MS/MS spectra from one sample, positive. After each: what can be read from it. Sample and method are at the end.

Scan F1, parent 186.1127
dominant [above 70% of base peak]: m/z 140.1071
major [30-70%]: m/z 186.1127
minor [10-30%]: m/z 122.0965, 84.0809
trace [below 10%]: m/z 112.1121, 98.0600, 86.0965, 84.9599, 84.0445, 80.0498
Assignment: C9H16NO3+; most likely C9H15NO3 as [M+H]+. No structure assigned. (p = 0.86). Retention time: 2.2 min.
Assigned peaks: m/z 186.1127 C9H16NO3+ (precursor); m/z 140.1071 C8H14NO+; m/z 122.0965 C8H12N+; m/z 112.1121 C7H14N+; m/z 86.0965 C5H12N+; m/z 84.0809 C5H10N+; m/z 84.0445 C4H6NO+; m/z 80.0498 C5H6N+

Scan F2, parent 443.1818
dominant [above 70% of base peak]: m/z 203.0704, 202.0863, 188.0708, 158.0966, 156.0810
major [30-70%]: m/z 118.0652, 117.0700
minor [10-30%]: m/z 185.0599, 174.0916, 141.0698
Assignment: C23H27N2O7+; most likely C23H26N2O7 as [M+H]+. No structure assigned. (p = 0.95). Retention time: 2.3 min.
Assigned peaks: m/z 203.0704 C12H11O3+; m/z 202.0863 C12H12NO2+; m/z 188.0708 C11H10NO2+; m/z 185.0599 C12H9O2+; m/z 174.0916 C11H12NO+; m/z 158.0966 C11H12N+; m/z 156.0810 C11H10N+; m/z 141.0698 C11H9+; m/z 118.0652 C8H8N+; m/z 117.0700 C9H9+

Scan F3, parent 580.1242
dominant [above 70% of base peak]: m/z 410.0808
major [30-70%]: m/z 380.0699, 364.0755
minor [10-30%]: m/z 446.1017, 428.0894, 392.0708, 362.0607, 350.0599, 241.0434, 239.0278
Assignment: No confident match or formula. Retention time: 2.3 min.

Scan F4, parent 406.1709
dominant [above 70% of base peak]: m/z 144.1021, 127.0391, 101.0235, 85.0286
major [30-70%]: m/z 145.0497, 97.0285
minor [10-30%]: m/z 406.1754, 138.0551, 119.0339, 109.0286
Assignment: Composition C17H28NO10+; not identified further. (p = 0.99). Retention time: 2.4 min.
Assigned peaks: m/z 406.1754 C17H28NO10+ (precursor); m/z 145.0497 C6H9O4+; m/z 144.1021 C7H14NO2+; m/z 138.0551 C7H8NO2+; m/z 127.0391 C6H7O3+; m/z 119.0339 C4H7O4+; m/z 109.0286 C6H5O2+; m/z 101.0235 C4H5O3+; m/z 97.0285 C5H5O2+; m/z 85.0286 C4H5O2+

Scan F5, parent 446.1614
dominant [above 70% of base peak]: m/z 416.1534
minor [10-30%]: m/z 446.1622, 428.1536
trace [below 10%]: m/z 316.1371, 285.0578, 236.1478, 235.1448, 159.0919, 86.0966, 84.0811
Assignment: Not annotated. Retention time: 2.4 min.

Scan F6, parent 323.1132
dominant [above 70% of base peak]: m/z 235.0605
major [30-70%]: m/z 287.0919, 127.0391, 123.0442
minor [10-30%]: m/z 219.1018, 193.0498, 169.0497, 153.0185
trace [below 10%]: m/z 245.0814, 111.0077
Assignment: Composition C16H19O7+; not identified further. (p = 0.94). Retention time: 2.4 min.
Assigned peaks: m/z 287.0919 C16H15O5+; m/z 245.0814 C14H13O4+; m/z 235.0605 C12H11O5+; m/z 219.1018 C13H15O3+; m/z 193.0498 C10H9O4+; m/z 169.0497 C8H9O4+; m/z 153.0185 C7H5O4+; m/z 127.0391 C6H7O3+; m/z 123.0442 C7H7O2+; m/z 111.0077 C5H3O3+

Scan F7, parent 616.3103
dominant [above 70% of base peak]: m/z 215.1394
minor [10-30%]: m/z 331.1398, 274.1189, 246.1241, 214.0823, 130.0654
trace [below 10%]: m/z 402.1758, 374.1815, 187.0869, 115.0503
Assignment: C29H42N7O8+; most likely C29H41N7O8 as [M+H]+. No structure assigned. (p = 0.92). Retention time: 2.5 min.
Possible structures for C29H41N7O8 [M+H]+ (probability): CC(NC(=O)CNC(=O)C(Cc1c[nH]c2ccccc12)NC(=O)C(N)CO)C(=O)N1CCCC1C(=O)NC(C(=O)O)C(C)C (in silico) 0.13; none of these 0.87
Assigned peaks: m/z 274.1189 C14H16N3O3+; m/z 246.1241 C13H16N3O2+; m/z 215.1394 C10H19N2O3+; m/z 214.0823 C8H12N3O4+; m/z 187.0869 C11H11N2O+; m/z 130.0654 C9H8N+; m/z 115.0503 C4H7N2O2+

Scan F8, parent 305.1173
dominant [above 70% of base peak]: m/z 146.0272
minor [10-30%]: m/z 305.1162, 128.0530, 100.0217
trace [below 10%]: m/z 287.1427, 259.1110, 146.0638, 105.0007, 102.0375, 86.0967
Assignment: C12H21N2O5S+; most likely C12H20N2O5S as [M+H]+. No structure assigned. Class: Carboxylic acids and derivatives. (p = 0.95). Retention time: 2.5 min.
Assigned peaks: m/z 305.1162 C12H21N2O5S+ (precursor); m/z 259.1110 C11H19N2O3S+; m/z 146.0638 C6H12NOS+; m/z 146.0272 C5H8NO2S+; m/z 128.0530 C6H10NS+; m/z 105.0007 C3H5O2S+; m/z 102.0375 C4H8NS+; m/z 100.0217 C4H6NS+; m/z 86.0967 C5H12N+

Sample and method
Sample origin: Bacillus subtilis
Instrument: Q Exactive
Project: Bacillus-Fungus interaction IV
Repository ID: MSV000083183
